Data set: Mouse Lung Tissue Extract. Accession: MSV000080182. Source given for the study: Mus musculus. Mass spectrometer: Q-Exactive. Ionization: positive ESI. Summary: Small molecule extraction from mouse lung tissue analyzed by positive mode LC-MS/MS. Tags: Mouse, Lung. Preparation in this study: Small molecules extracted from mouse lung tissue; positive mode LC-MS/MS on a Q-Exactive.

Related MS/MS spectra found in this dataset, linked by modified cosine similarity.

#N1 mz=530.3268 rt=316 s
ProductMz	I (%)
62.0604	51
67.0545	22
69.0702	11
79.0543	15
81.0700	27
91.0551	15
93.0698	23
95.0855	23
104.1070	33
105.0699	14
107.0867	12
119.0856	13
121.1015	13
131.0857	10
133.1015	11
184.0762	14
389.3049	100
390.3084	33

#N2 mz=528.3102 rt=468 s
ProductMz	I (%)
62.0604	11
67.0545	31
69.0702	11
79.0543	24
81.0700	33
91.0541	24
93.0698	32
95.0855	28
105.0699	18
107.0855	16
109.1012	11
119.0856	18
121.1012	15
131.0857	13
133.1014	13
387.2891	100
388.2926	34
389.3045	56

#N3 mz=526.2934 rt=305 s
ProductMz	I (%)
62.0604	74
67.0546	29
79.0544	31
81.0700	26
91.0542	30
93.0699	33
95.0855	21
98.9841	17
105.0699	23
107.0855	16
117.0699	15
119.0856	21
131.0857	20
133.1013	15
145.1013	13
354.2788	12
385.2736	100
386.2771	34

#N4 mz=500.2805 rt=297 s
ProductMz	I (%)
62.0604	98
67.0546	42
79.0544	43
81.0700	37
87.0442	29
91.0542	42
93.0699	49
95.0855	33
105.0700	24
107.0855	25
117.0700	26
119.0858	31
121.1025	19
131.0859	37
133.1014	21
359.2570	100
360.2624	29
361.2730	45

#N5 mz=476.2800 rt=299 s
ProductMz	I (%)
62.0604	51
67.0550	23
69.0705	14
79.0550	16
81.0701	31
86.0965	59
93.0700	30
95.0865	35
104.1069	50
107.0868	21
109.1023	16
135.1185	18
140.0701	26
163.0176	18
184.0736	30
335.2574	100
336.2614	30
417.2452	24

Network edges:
N2 - N3: 2.0168 (+H2)
N2 - N4: 28.0296 (+C2H4)
N1 - N3: 4.0334 (+H4)
N1 - N5: 54.0468 (+C4H6)

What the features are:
N2: Fragments are those of a lysophosphatidylethanolamine. Mass fits LPE 22:5, C27H46NO7P, as [M+H]+. The chain is known only by its carbons and double bonds.
N3: [M+H]+ of LPE 22:6, C27H44NO7P (rule-based lipid annotation).
N4: The ion is C25H43NO7P+.
N1: The ion is C27H49NO7P+. Likely class: Glycerophospholipids.
N5: Precursor ion composition C23H43NO7P+; no structure assigned.
